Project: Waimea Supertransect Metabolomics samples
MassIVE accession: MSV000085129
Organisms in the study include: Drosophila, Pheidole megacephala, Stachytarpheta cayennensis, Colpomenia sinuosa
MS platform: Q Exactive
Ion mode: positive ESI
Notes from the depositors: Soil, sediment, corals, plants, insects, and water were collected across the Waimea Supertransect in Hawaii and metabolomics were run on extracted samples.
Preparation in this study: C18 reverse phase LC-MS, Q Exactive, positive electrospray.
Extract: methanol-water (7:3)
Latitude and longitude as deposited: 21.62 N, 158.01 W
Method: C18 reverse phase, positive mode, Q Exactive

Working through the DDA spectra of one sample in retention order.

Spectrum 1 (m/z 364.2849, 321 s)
[189.1277,12](C13H17O+)  [205.1594,4](C14H21O+)  [259.2058,10](C18H27O+)  [273.2215,33](C19H29O+ (C3H9NO2 lost))  [301.2163,100](C20H29O2+ (C2H9NO lost))  [319.2269,20](C20H31O3+ (C2H7N lost))
Result: Likely formula C22H34O3 ([M+NH4]+, ion C22H38NO3+). Confidence 0.85.

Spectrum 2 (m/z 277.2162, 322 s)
[81.0705,11](C6H9+)  [95.0861,19](C7H11+)  [107.0860,10](C8H11+)  [109.1016,16](C8H13+)  [119.0858,16](C9H11+)  [121.1015,16]  [123.1171,37](C9H15+)  [133.1013,14](C10H13+)  [135.0806,22](C9H11O+)  [135.1169,10](C10H15+)  [137.0961,12](C9H13O+)  [161.1325,23](C12H17+)  [175.1120,10](C12H15O+)  [175.1483,27](C13H19+)  [185.1325,12]  [201.1639,12](C15H21+ (C3H8O2 lost))  [203.1432,100](C14H19O+ (C4H10O lost))  [217.1951,29](C16H25+ (C2H4O2 lost))  [231.2108,31](C17H27+ (CH2O2 lost))  [241.1950,26](C18H25+ (2 H2O lost))  [259.2057,79](C18H27O+ (H2O lost))  [277.2163,32](precursor)
Result: The ion is C18H29O2+. Confidence 1.00.

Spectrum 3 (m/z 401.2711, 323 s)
[81.0706,27](C6H9+)  [93.0707,22](C7H9+)  [95.0861,25](C7H11+)  [105.0704,31](C8H9+)  [107.0857,45](C8H11+)  [109.1014,30](C8H13+)  [119.0861,25](C9H11+)  [121.1014,24]  [123.1170,21](C9H15+)  [127.1124,20](C8H15O+)  [133.1018,30](C10H13+)  [145.1017,30](C11H13+)  [147.1171,27](C11H15+)  [157.1014,25](C12H13+)  [159.1171,34](C12H15+)  [173.1326,24](C13H17+)  [185.1333,20](C14H17+)  [199.1482,24](C15H19+)  [337.2526,20](C24H33O+ (CH2O2 + H2O lost))  [365.2467,55]  [383.2584,62](C25H35O3+ (H2O lost))  [401.2698,100](precursor)
Result: The ion is C25H37O4+. Confidence 0.99.

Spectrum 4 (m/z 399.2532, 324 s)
[79.0548,14](C6H7+)  [81.0706,12](C6H9+)  [95.0860,12](C7H11+)  [105.0702,29](C8H9+)  [107.0861,22](C8H11+)  [109.1017,12](C8H13+)  [119.0858,7](C9H11+)  [121.1020,7]  [131.0858,6](C10H11+)  [133.0648,20](C9H9O+)  [145.1017,6](C11H13+)  [147.1172,7](C11H15+)  [151.0754,10](C9H11O2+)  [159.1174,7](C12H15+)  [161.0604,11](C10H9O2+)  [179.0703,100](C10H11O3+)  [187.1492,7](C14H19+)  [205.1590,6](C14H21O+)  [353.2474,13](C24H33O2+ (CH2O2 lost))  [363.2327,7](C25H31O2+ (2 H2O lost))  [381.2430,22](C25H33O3+ (H2O lost))  [399.2518,85](precursor)
Result: The ion is C25H35O4+. Confidence 0.99.

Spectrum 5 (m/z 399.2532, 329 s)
[81.0705,10](C6H9+)  [91.0548,8](C7H7+)  [93.0705,10](C7H9+)  [95.0496,8](C6H7O+)  [95.0860,11](C7H11+)  [105.0703,10](C8H9+)  [107.0858,16](C8H11+)  [109.1016,19](C8H13+)  [131.0859,8](C10H11+)  [145.1016,14](C11H13+)  [157.1010,8](C12H13+)  [159.1169,13](C12H15+)  [169.1018,9](C13H13+)  [171.1168,10](C13H15+)  [183.1172,9](C14H15+)  [211.1486,8](C16H19+)  [227.1421,10]  [237.1635,7](C18H21+)  [335.2376,9](C24H31O+ (CH2O2 + H2O lost))  [363.2316,13](C25H31O2+ (2 H2O lost))  [381.2433,23](C25H33O3+ (H2O lost))  [399.2538,100](precursor)
Result: The ion is C25H35O4+. Confidence 1.00.

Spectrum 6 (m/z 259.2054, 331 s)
[81.0703,4](C6H9+)  [95.0858,6](C7H11+)  [105.0701,4](C8H9+)  [119.0856,6](C9H11+)  [121.1013,5]  [123.0803,6](C8H11O+)  [133.1015,6](C10H13+)  [135.0805,4](C9H11O+)  [135.1169,4](C10H15+)  [147.1172,5](C11H15+)  [159.1163,5](C12H15+)  [161.1323,7](C12H17+ (C6H10O lost))  [163.1120,5](C11H15O+ (C7H12 lost))  [171.1166,5](C13H15+ (C5H12O lost))  [175.1480,8](C13H19+ (C5H8O lost))  [185.1322,6](C14H17+ (C4H10O lost))  [189.1273,14](C13H17O+ (C5H10 lost))  [201.1634,5](C15H21+ (C3H6O lost))  [203.1427,6](C14H19O+ (C4H8 lost))  [203.1794,5](C15H23+ (C3H4O lost))  [241.1949,15](C18H25+ (H2O lost))  [259.2056,100](precursor)
Result: The ion is C18H27O+. Confidence 0.99.

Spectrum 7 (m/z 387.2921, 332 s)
[81.0703,36](C6H9+)  [93.0706,27](C7H9+)  [95.0859,58](C7H11+)  [105.0703,41](C8H9+)  [107.0858,43](C8H11+)  [109.1015,68](C8H13+)  [119.0858,35](C9H11+)  [121.1013,38]  [123.1170,27](C9H15+)  [127.1118,63](C8H15O+)  [133.1011,38](C10H13+)  [135.1168,35](C10H15+)  [145.1010,31](C11H13+)  [147.1167,33](C11H15+)  [159.1170,28](C12H15+)  [161.1324,47](C12H17+)  [173.1328,26](C13H17+)  [201.1638,26](C15H21+)  [323.2741,28](C24H35+ (CH2O2 + H2O lost))  [341.2840,100](C24H37O+ (CH2O2 lost))  [369.2796,58](C25H37O2+ (H2O lost))  [387.2906,45](precursor)
Result: The ion is C25H39O3+. Confidence 1.00.

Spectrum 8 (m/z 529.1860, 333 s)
[131.0492,15](C9H7O+)  [139.0393,6](C7H7O3+)  [153.0549,10](C8H9O3+)  [167.0340,53](C8H7O4+)  [171.0651,8](C8H11O4+)  [199.0757,7](C13H11O2+)  [213.0914,4](C14H13O2+)  [223.0242,4](C10H7O6+)  [227.0702,22](C14H11O3+)  [255.0650,92](C15H11O4+)  [271.0970,12](C16H15O4+)  [273.0761,14](C15H13O5+)  [309.0753,7](C18H13O5+)  [317.1178,4](C21H17O3+)  [359.1278,100](C23H19O4+)  [375.0869,6](C22H15O6+)  [393.0963,18](C22H17O7+)  [425.1226,6](C23H21O8+)  [451.1545,4](C29H23O5+ (C2H6O3 lost))  [479.1493,5](C30H23O6+ (CH6O2 lost))  [511.1755,4](C31H27O7+ (H2O lost))
Result: Likely formula C31H28O8 ([M+H]+, ion C31H29O8+). Confidence 0.96.

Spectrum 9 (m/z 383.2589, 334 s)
[81.0705,14](C6H9+)  [91.0548,10](C7H7+)  [95.0861,24](C7H11+)  [97.0655,10](C6H9O+)  [105.0703,14](C8H9+)  [107.0861,15](C8H11+)  [109.1014,44](C8H13+)  [119.0859,12](C9H11+)  [121.1014,14]  [125.0965,18](C8H13O+)  [131.0858,19](C10H11+)  [133.1013,16](C10H13+)  [145.1011,18](C11H13+)  [147.1168,10](C11H15+)  [157.1014,14](C12H13+)  [159.1171,15](C12H15+)  [185.1329,11](C14H17+)  [211.1487,12](C16H19+)  [223.1476,11]  [337.2533,20](C24H33O+ (CH2O2 lost))  [365.2481,38](C25H33O2+ (H2O lost))  [383.2576,100](precursor)
Result: Best ion formula, uncertain: C25H35O3+. Confidence 0.83.

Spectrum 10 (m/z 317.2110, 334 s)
[81.0706,20](C6H9+)  [95.0860,28](C7H11+)  [105.0704,15](C8H9+)  [107.0861,23](C8H11+)  [109.1015,22](C8H13+)  [119.0857,27](C9H11+)  [121.0647,23]  [121.1013,20]  [123.1170,13](C9H15+)  [133.1009,15](C10H13+)  [135.0806,32]  [145.1013,13](C11H13+)  [147.0803,19](C10H11O+)  [157.1012,11](C12H13+)  [159.1172,13](C12H15+)  [161.0963,25](C11H13O+)  [175.1118,32](C12H15O+)  [189.1643,12]  [271.2051,24](C19H27O+ (CH2O2 lost))  [281.1903,12]  [299.2000,37](C20H27O2+ (H2O lost))  [317.2099,100](precursor)
Result: C20H30O4, [M+H-H2O]+: 7-hydroxy-1,4a-dimethyl-9-oxo-7-propan-2-yl-2,3,4,4b,5,6,10,10a-octahydrophenanthrene-1-carboxylic acid or an isomer (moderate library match). CC(C)C1(O)C=C2C(=O)CC3C(C)(C(=O)O)CCCC3(C)C2CC1. Compound class: Lipids and lipid-like molecules / Prenol lipids.

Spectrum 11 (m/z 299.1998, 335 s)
[81.0706,8](C6H9+)  [95.0862,17](C7H11+)  [105.0709,14](C8H9+)  [109.1020,16](C8H13+)  [119.0861,12](C9H11+)  [121.1020,9]  [133.1020,7](C10H13+)  [135.0808,15](C9H11O+)  [145.1019,9](C11H13+)  [147.0812,10](C10H11O+)  [157.1017,12](C12H13+)  [161.0967,10](C11H13O+)  [173.0963,11](C12H13O+)  [175.1131,10](C12H15O+)  [183.1174,9](C14H15+)  [184.8906,11]  [199.1482,10](C15H19+)  [201.1286,11](C14H17O+ (C6H10O lost))  [253.1961,10](C19H25+ (CH2O2 lost))  [271.2079,9]  [281.1906,12](C20H25O+ (H2O lost))  [299.1996,100](precursor)
Result: The ion is C20H27O2+. Confidence 1.00.

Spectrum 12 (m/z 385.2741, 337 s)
[81.0707,27](C6H9+)  [93.0704,17](C7H9+)  [95.0863,27](C7H11+)  [105.0703,20](C8H9+)  [107.0860,27](C8H11+)  [109.1017,36](C8H13+)  [119.0859,23](C9H11+)  [121.1016,18]  [123.1173,13](C9H15+)  [125.0962,12](C8H13O+)  [131.0858,17](C10H11+)  [133.1013,18](C10H13+)  [135.1172,16](C10H15+)  [145.1014,31](C11H13+)  [157.1017,18](C12H13+)  [159.1170,25](C12H15+)  [185.1323,18](C14H17+)  [199.1484,15](C15H19+)  [253.1968,14](C19H25+)  [339.2679,19](C24H35O+ (CH2O2 lost))  [367.2649,46](C25H35O2+ (H2O lost))  [385.2738,100](precursor)
Result: Best ion formula, uncertain: C25H37O3+. Confidence 0.74.

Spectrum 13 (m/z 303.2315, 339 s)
[81.0706,17](C6H9+)  [95.0860,23](C7H11+)  [97.0653,45](C6H9O+)  [107.0859,17](C8H11+)  [109.1015,20](C8H13+)  [119.0858,17](C9H11+)  [121.1014,19]  [123.1171,13](C9H15+)  [133.1014,13](C10H13+)  [135.0805,23](C9H11O+)  [135.1168,13](C10H15+)  [147.1171,14](C11H15+)  [149.1327,11](C11H17+)  [161.1325,14](C12H17+)  [177.1641,12](C13H21+)  [189.1276,13](C13H17O+)  [207.1744,18](C14H23O+ (C6H8O lost))  [243.2106,13](C18H27+ (C2H4O2 lost))  [257.2269,11](C19H29+ (CH2O2 lost))  [259.2056,35](C18H27O+ (C2H4O lost))  [285.2204,25]  [303.2312,100](precursor)
Result: The ion is C20H31O2+. Confidence 1.00.

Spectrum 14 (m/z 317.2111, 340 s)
[81.0706,7](C6H9+)  [95.0863,5](C7H11+)  [105.0704,6](C8H9+)  [107.0859,6](C8H11+)  [109.1015,18](C8H13+)  [119.0495,9](C8H7O+)  [119.0858,30](C9H11+)  [123.1170,35](C9H15+)  [133.1014,4](C10H13+)  [145.1012,4](C11H13+)  [149.0962,22](C10H13O+)  [159.1166,4](C12H15+)  [175.0758,4](C11H11O2+)  [185.1331,5](C14H17+)  [193.0862,20](C11H13O3+)  [199.1484,4](C15H19+)  [239.1795,7](C18H23+ (C2H6O3 lost))  [257.1899,72](C18H25O+ (C2H4O2 lost))  [271.2058,25](C19H27O+ (CH2O2 lost))  [281.1893,8]  [299.2006,73](C20H27O2+ (H2O lost))  [317.2108,100](precursor)
Result: The ion is C20H29O3+. Confidence 1.00.

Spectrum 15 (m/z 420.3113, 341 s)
[81.0705,31](C6H9+)  [95.0860,39](C7H11+)  [105.0703,27](C8H9+)  [107.0859,26](C8H11+)  [109.1015,54](C8H13+)  [119.0859,21](C9H11+)  [121.1016,29]  [127.1122,21](C8H15O+)  [131.0858,21](C10H11+)  [133.1015,26](C10H13+)  [135.1170,24](C10H15+)  [145.1011,30](C11H13+)  [147.1172,20](C11H15+)  [159.1169,31](C12H15+)  [171.1171,18](C13H15+)  [173.1331,22](C13H17+)  [213.1630,25]  [321.2581,34](C24H33+ (CH9NO4 lost))  [325.2525,42](C23H33O+ (C2H9NO3 lost))  [339.2685,38](C24H35O+ (CH7NO3 lost))  [367.2638,100](C25H35O2+ (2 H2O + NH3 lost))  [385.2749,51](C25H37O3+ (H2O + NH3 lost))
Result: Best ion formula, uncertain: C25H42NO4+. Confidence 0.70.

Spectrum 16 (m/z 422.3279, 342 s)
[81.0705,16](C6H9+)  [95.0861,27](C7H11+)  [105.0706,13](C8H9+)  [107.0859,17](C8H11+)  [109.1016,37](C8H13+)  [119.0860,15](C9H11+)  [123.1171,21](C9H15+)  [127.1120,43](C8H15O+)  [133.1017,21](C10H13+)  [135.1168,21](C10H15+)  [145.1013,18](C11H13+)  [147.1168,15](C11H15+)  [159.1164,23](C12H15+)  [161.1329,16](C12H17+)  [187.1482,20](C14H19+)  [199.1485,13](C15H19+)  [201.1640,18](C15H21+)  [255.2104,22]  [323.2742,33](C24H35+ (CH9NO4 lost))  [341.2836,100](C24H37O+ (CH7NO3 lost))  [369.2793,62](C25H37O2+ (2 H2O + NH3 lost))  [387.2906,23](C25H39O3+ (H2O + NH3 lost))
Result: Likely formula C25H40O4 ([M+NH4]+, ion C25H44NO4+). Confidence 0.96.

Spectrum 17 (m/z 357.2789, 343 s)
[81.0705,31](C6H9+)  [90.9772,34]  [93.0704,26](C7H9+)  [95.0860,43](C7H11+)  [105.0703,24](C8H9+)  [107.0857,40](C8H11+)  [109.1016,68](C8H13+)  [119.0859,27](C9H11+)  [121.0650,100](C8H9O+)  [121.1014,35]  [127.1119,50](C8H15O+)  [133.1015,31](C10H13+)  [135.1170,24](C10H15+)  [147.0806,39](C10H11O+)  [147.1174,30](C11H15+)  [149.1330,24](C11H17+)  [157.1011,24](C12H13+)  [159.1172,34](C12H15+)  [199.1488,25](C15H19+)  [253.1949,27](C19H25+)  [339.2677,88](C24H35O+ (H2O lost))  [357.2779,96](precursor)
Result: The ion is C24H37O2+. Confidence 1.00.
Structure candidates for C24H36O2 [M+H]+, most likely first: C#CC(O)C(C)C1CCC2C3CC=C4CC(O)CCC4(C)C3CCC12C (0.08); CC12CCC(O)CC1=CC(O)C1C2CCC2(C)C(C3=CCCC3)CCC12 (0.04); other (0.88)

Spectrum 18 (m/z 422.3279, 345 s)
[81.0705,24](C6H9+)  [95.0860,32](C7H11+)  [105.0703,25](C8H9+)  [107.0859,20](C8H11+)  [109.1015,54](C8H13+)  [119.0859,18](C9H11+)  [121.1014,24]  [123.1173,15](C9H15+)  [127.1117,45](C8H15O+)  [131.0860,14](C10H11+)  [133.1015,23](C10H13+)  [135.1170,18](C10H15+)  [145.1014,22](C11H13+)  [147.1171,22](C11H15+)  [159.1169,21](C12H15+)  [173.1335,16](C13H17+)  [255.2111,25]  [323.2730,35](C24H35+ (CH9NO4 lost))  [341.2842,100](C24H37O+ (CH7NO3 lost))  [351.2677,14](C25H35O+ (H9NO3 lost))  [369.2798,74](C25H37O2+ (2 H2O + NH3 lost))  [387.2918,38](C25H39O3+ (H2O + NH3 lost))
Result: Likely formula C25H40O4 ([M+NH4]+, ion C25H44NO4+). Confidence 0.96.

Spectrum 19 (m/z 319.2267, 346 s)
[81.0706,15](C6H9+)  [95.0497,51](C6H7O+)  [95.0860,22](C7H11+)  [107.0860,16](C8H11+)  [109.1016,23](C8H13+)  [119.0857,13](C9H11+)  [121.1015,13]  [123.1171,29](C9H15+)  [133.1014,19](C10H13+)  [135.1170,13](C10H15+)  [159.1169,15](C12H15+)  [163.0754,47](C10H11O2+)  [171.1167,13](C13H15+)  [187.1120,27](C13H15O+)  [191.1796,21](C14H23+)  [201.1641,13](C15H21+)  [241.1952,19](C18H25+ (C2H6O3 lost))  [255.2103,17](C19H27+ (CH2O2 + H2O lost))  [259.2058,17](C18H27O+ (C2H4O2 lost))  [283.2055,51](C20H27O+ (2 H2O lost))  [301.2162,100](C20H29O2+ (H2O lost))  [319.2258,39](precursor)
Result: The ion is C20H31O3+. Confidence 1.00.

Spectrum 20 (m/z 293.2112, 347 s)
[81.0707,19](C6H9+)  [95.0863,22](C7H11+)  [109.1016,24](C8H13+)  [121.1014,17]  [123.1171,76](C9H15+)  [135.0805,31](C9H11O+)  [137.1328,32](C10H17+)  [147.1168,17](C11H15+)  [151.0757,20](C9H11O2+)  [159.1169,27](C12H15+)  [165.1277,20](C11H17O+)  [173.1324,22](C13H17+)  [175.1483,65](C13H19+)  [205.1223,25](C13H17O2+ (C5H12O lost))  [205.1587,49](C14H21O+ (C4H8O2 lost))  [215.1795,84](C16H23+ (C2H6O3 lost))  [217.1588,43](C15H21O+ (C3H8O2 lost))  [223.1692,94](C14H23O2+ (C4H6O lost))  [233.1895,17](C16H25O+ (C2H4O2 lost))  [257.1899,96](C18H25O+ (2 H2O lost))  [275.2007,100](C18H27O2+ (H2O lost))  [293.2104,77](precursor)
Result: Likely formula C18H28O3 ([M+H]+, ion C18H29O3+). Confidence 0.82.
Structure candidates for C18H28O3 [M+H]+, most likely first: CC(=O)CCC12OC1(C)C(=O)CC1C(C)(C)CCCC12C (0.45); CC12CCC3(O1)C(C)(O2)C(=O)CC1C(C)(C)CCCC13C (0.08); CC(=O)CCC1C(C)=CC(=O)C2C(C)(C)CC(O)CC12C (0.07); CC1=CC(=O)C2C3(C)CCCC(C)(C)C3CC(O)C2(C)O1 (0.03); other (0.37)
